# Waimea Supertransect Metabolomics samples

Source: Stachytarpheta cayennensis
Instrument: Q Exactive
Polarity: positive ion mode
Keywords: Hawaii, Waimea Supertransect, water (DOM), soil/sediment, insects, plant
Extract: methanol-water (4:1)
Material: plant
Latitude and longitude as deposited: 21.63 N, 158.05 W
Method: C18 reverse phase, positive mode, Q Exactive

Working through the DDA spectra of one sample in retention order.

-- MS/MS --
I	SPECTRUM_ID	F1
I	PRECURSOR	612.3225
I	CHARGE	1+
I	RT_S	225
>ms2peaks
81.0704 | 31% C6H9+
85.0289 | 24% C4H5O2+
93.0703 | 20% C7H9+
95.0859 | 50% C7H11+
105.0702 | 33% C8H9+
107.0858 | 46% C8H11+
109.1014 | 45% C8H13+
119.0857 | 28% C9H11+
121.1012 | 17% C9H13+
133.1011 | 23% C10H13+
145.0495 | 12% C6H9O4+
147.1167 | 46% C11H15+
161.1323 | 20% C12H17+
203.1793 | 100% C15H23+
Interpretation: Likely formula C27H46O14 ([M+NH4]+, ion C27H50NO14+). Estimated probability 0.98.

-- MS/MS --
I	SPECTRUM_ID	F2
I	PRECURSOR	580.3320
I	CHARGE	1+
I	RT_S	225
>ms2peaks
81.0704 | 31% C6H9+
85.0289 | 23% C4H5O2+
93.0703 | 19% C7H9+
95.0859 | 52% C7H11+
105.0701 | 33% C8H9+
107.0858 | 46% C8H11+
109.1014 | 43% C8H13+
119.0856 | 32% C9H11+
121.1012 | 19% C9H13+
133.1011 | 25% C10H13+
147.1167 | 50% C11H15+
161.1323 | 20% C12H17+
163.1479 | 17% C12H19+
203.1792 | 100% C15H23+
Interpretation: Likely formula C27H46O12 ([M+NH4]+, ion C27H50NO12+). Likely class: Prenol lipids. Estimated probability 0.99.

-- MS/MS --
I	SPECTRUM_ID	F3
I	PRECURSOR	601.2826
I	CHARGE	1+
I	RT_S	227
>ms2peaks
75.0404 | 1%
95.0859 | 2% C7H11+
147.0440 | 2% C9H7O2+
201.0374 | 3% C6H10NaO6+
203.0535 | 3% C6H12NaO6+
260.0675 | 2%
345.2746 | 2%
405.2240 | 9% C21H34NaO6+
407.2415 | 12% C21H36NaO6+
421.2225 | 5%
423.2349 | 27% C21H36NaO7+
504.5869 | 2%
583.2718 | 10% C27H44NaO12+
601.2817 | 100% C27H46NaO13+ precursor
Interpretation: Likely formula C27H46O13 ([M+Na]+, ion C27H46NaO13+). Estimated probability 0.95.

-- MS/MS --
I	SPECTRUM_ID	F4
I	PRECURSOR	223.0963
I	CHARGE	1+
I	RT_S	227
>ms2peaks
103.0545 | 14% C8H7+
123.0805 | 7% C8H11O+
131.0491 | 74% C9H7O+
159.0439 | 52% C10H7O2+
163.0751 | 6% C10H11O2+
177.0544 | 100% C10H9O3+
191.0700 | 65% C11H11O3+
223.0962 | 21% C12H15O4+ precursor
Interpretation: Likely formula C12H14O4 ([M+H]+, ion C12H15O4+). Estimated probability 0.91.
Possible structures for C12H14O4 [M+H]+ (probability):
  dimethyl 2-benzylpropanedioate, COC(=O)C(Cc1ccccc1)C(=O)OC (6%)
  dimethyl 3,3a,6,6a-tetrahydropentalene-1,4-dicarboxylate, COC(=O)C1=CCC2C(C(=O)OC)=CCC12 (4%)
  not listed (90%)

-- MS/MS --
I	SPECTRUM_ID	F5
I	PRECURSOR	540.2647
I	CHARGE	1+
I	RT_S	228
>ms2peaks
81.0704 | 49% C6H9+
93.0702 | 8% C7H9+
95.0859 | 18% C7H11+
97.1016 | 6% C7H13+
109.1013 | 5% C8H13+
111.0807 | 4% C7H11O+
123.1169 | 100% C9H15+
133.1012 | 7% C10H13+
141.1273 | 4% C9H17O+
151.1116 | 34% C10H15O+
169.1222 | 49% C10H17O2+
187.1328 | 17% C10H19O3+
343.1749 | 41% C17H27O7+
Interpretation: Likely formula C23H38O13 ([M+NH4]+, ion C23H42NO13+). Estimated probability 0.95.

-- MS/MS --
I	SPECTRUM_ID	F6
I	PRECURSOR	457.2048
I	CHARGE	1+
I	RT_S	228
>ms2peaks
107.0859 | 5% C8H11+
121.0649 | 7% C8H9O+
121.1013 | 6% C9H13+
133.1010 | 5% C10H13+
135.0803 | 5% C9H11O+
147.1168 | 23% C11H15+
149.1326 | 6% C11H17+
173.1324 | 10% C13H17+
191.1429 | 100% C13H19O+
209.1535 | 13% C13H21O2+
Interpretation: The ion is C22H33O10+. Estimated probability 0.94.

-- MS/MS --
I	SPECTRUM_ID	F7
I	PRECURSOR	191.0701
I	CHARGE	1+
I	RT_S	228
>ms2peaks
103.0546 | 10% C8H7+
119.0856 | 7% C9H11+
131.0491 | 36% C9H7O+
159.0439 | 100% C10H7O2+
177.0545 | 6% C10H9O3+
191.0701 | 72% C11H11O3+ precursor
Interpretation: The ion is C11H11O3+. Estimated probability 1.00.

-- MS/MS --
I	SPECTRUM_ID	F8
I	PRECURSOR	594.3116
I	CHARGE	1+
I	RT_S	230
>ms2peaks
81.0705 | 43% C6H9+
85.0289 | 32% C4H5O2+
93.0703 | 25% C7H9+
95.0860 | 66% C7H11+
105.0702 | 42% C8H9+
107.0858 | 62% C8H11+
109.1015 | 52% C8H13+
119.0856 | 37% C9H11+
121.1014 | 25% C9H13+
133.1012 | 32% C10H13+
145.0495 | 23% C6H9O4+
147.1167 | 58% C11H15+
161.1323 | 23% C12H17+
203.1793 | 100% C15H23+
Interpretation: Likely formula C27H44O13 ([M+NH4]+, ion C27H48NO13+). Estimated probability 0.99.

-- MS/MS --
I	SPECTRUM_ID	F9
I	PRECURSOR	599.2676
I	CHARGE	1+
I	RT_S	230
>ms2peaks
137.0596 | 5% C8H9O2+
201.0370 | 27% C6H10NaO6+
203.0524 | 46% C6H12NaO6+
245.1876 | 6% C15H26NaO+
261.1823 | 6% C15H26NaO2+
379.0840 | 9% C12H20NaO12+
405.2242 | 26% C21H34NaO6+
407.2399 | 9% C21H36NaO6+
421.2177 | 5%
423.2347 | 97% C21H36NaO7+
437.2145 | 4% C21H34NaO8+
555.2783 | 6% C26H44NaO11+
581.2578 | 8% C27H42NaO12+
599.2664 | 100% C27H44NaO13+ precursor
Interpretation: Likely formula C27H44O13 ([M+Na]+, ion C27H44NaO13+). Estimated probability 0.97.

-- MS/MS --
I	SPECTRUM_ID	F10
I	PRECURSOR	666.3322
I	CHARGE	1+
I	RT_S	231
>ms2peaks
81.0704 | 42% C6H9+
85.0289 | 32% C4H5O2+
93.0703 | 29% C7H9+
95.0859 | 68% C7H11+
105.0702 | 45% C8H9+
107.0859 | 60% C8H11+
109.1015 | 57% C8H13+
119.0857 | 39% C9H11+
121.1013 | 26% C9H13+
133.1012 | 30% C10H13+
145.0494 | 31% C6H9O4+
147.1168 | 71% C11H15+
203.1793 | 100% C15H23+
231.0497 | 45% C9H11O7+
Interpretation: Likely formula C30H48O15 ([M+NH4]+, ion C30H52NO15+). Estimated probability 0.99.

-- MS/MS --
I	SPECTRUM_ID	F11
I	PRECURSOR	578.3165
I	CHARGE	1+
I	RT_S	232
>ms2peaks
81.0704 | 48% C6H9+
85.0290 | 18% C4H5O2+
93.0703 | 33% C7H9+
95.0860 | 85% C7H11+
105.0702 | 50% C8H9+
107.0859 | 83% C8H11+
109.1015 | 69% C8H13+
119.0857 | 51% C9H11+
121.1014 | 32% C9H13+
133.1011 | 35% C10H13+
135.1171 | 19% C10H15+
147.1168 | 78% C11H15+
161.1320 | 25% C12H17+
203.1794 | 100% C15H23+
Interpretation: Likely formula C27H44O12 ([M+NH4]+, ion C27H48NO12+). Estimated probability 0.94.

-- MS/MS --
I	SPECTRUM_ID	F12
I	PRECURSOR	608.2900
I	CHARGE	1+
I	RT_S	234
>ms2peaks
81.0705 | 49% C6H9+
93.0703 | 37% C7H9+
95.0860 | 77% C7H11+
105.0702 | 46% C8H9+
107.0859 | 83% C8H11+
109.1014 | 61% C8H13+
119.0857 | 46% C9H11+
121.1012 | 23% C9H13+
133.1012 | 32% C10H13+
135.1168 | 22% C10H15+
147.1168 | 71% C11H15+
161.1327 | 25% C12H17+
163.1479 | 17% C12H19+
203.1794 | 100% C15H23+
Interpretation: Likely formula C27H42O14 ([M+NH4]+, ion C27H46NO14+). Estimated probability 0.98.

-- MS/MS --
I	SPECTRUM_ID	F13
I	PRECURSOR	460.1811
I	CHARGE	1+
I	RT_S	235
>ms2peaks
85.0290 | 46% C4H5O2+
87.0082 | 11% C3H3O3+
97.0289 | 23% C5H5O2+
99.0447 | 9% C5H7O2+
105.0187 | 19% C3H5O4+
107.0496 | 19% C7H7O+
108.0447 | 10%
109.0287 | 18% C6H5O2+
127.0391 | 43% C6H7O3+
145.0494 | 13% C6H9O4+
159.0287 | 16% C6H7O5+
163.0753 | 54% C10H11O2+
167.0704 | 12% C9H11O3+
195.1016 | 100% C11H15O3+
Interpretation: Likely formula C20H26O11 ([M+NH4]+, ion C20H30NO11+). Estimated probability 0.97.
Possible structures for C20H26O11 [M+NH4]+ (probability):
  C=CCc1cc(OC)c(OC2OC(COC(=O)CC(=O)O)C(O)C(O)C2O)c(OC)c1 (in silico) (11%)
  not listed (89%)

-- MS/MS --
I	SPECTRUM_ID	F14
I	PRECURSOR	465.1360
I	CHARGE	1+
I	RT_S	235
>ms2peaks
81.0705 | 5% C6H9+
93.0701 | 4% C7H9+
107.0859 | 6% C8H11+
109.1013 | 5% C8H13+
201.0518 | 5% C10H10NaO3+
216.0753 | 36% C11H13NaO3+•
217.0832 | 24% C11H14NaO3+
227.0527 | 5% C8H12NaO6+
271.0421 | 4% C9H12NaO8+
316.2895 | 4%
379.1360 | 12% C17H24NaO8+
412.0897 | 4%
421.1464 | 71% C19H26NaO9+
465.1370 | 100% C20H26NaO11+ precursor
Interpretation: Likely formula C20H26O11 ([M+Na]+, ion C20H26NaO11+). Estimated probability 0.94.
Possible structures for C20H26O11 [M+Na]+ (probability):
  CC=Cc1cc(OC)c(OC2OC(COC(=O)CC(=O)O)C(O)C(O)C2O)c(OC)c1 (in silico) (18%)
  not listed (82%)

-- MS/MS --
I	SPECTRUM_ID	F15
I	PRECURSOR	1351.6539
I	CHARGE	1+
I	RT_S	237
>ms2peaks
83.0496 | 60% C5H7O+
85.0289 | 100% C4H5O2+
97.0288 | 44% C5H5O2+
111.0443 | 90% C6H7O2+
129.0547 | 49% C6H9O3+
187.1479 | 23% C14H19+
189.1633 | 21% C14H21+
201.1637 | 23% C15H21+
225.0755 | 30% C11H13O5+
239.0911 | 33% C12H15O5+
279.1069 | 23% C11H19O8+
293.1228 | 32% C12H21O8+
451.3209 | 33% C30H43O3+
469.3315 | 25% C30H45O4+
Interpretation: The ion is C64H103O30+. Estimated probability 0.92.

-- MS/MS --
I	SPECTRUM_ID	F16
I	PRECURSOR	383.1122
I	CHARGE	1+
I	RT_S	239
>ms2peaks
97.0652 | 2% C6H9O+
257.0442 | 29% C14H9O5+
285.0391 | 33% C15H9O6+
286.0468 | 6% C15H10O6+•
287.0547 | 22% C15H11O6+
383.1123 | 100% C21H19O7+ precursor
Interpretation: The ion is C21H19O7+. Estimated probability 0.99.

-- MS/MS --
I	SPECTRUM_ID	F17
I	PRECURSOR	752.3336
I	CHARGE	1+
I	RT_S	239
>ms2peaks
81.0705 | 47% C6H9+
85.0289 | 38% C4H5O2+
93.0704 | 33% C7H9+
95.0859 | 67% C7H11+
97.0288 | 20% C5H5O2+
105.0701 | 50% C8H9+
107.0859 | 59% C8H11+
109.1016 | 50% C8H13+
119.0857 | 40% C9H11+
121.1012 | 21% C9H13+
133.1013 | 30% C10H13+
147.1168 | 73% C11H15+
159.0289 | 20% C6H7O5+
203.1793 | 100% C15H23+
Interpretation: Likely formula C33H50O18 ([M+NH4]+, ion C33H54NO18+). Estimated probability 0.91.

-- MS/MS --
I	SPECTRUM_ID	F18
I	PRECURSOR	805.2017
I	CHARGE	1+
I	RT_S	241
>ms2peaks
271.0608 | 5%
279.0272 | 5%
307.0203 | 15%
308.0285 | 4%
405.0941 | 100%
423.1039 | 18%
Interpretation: No annotation.

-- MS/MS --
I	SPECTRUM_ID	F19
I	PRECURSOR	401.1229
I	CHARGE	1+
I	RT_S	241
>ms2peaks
257.0442 | 19% C14H9O5+
285.0390 | 28% C15H9O6+
287.0547 | 11% C15H11O6+
383.1122 | 100% C21H19O7+
Interpretation: Likely formula C21H20O8 ([M+H]+, ion C21H21O8+). Estimated probability 0.91.

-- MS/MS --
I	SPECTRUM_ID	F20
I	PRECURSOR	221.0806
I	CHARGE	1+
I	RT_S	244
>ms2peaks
90.9771 | 12%
95.0860 | 5%
105.0702 | 8% C8H9+
109.1015 | 4%
129.0336 | 41% C9H5O+
133.0649 | 10% C9H9O+
135.0805 | 13% C9H11O+
147.1166 | 4%
161.0596 | 100% C10H9O2+
165.0909 | 34% C10H13O2+
189.0546 | 63% C11H9O3+
193.0859 | 26% C11H13O3+
203.1795 | 7%
221.0807 | 48% C12H13O4+ precursor
Interpretation: The ion is C12H13O4+. Estimated probability 1.00.
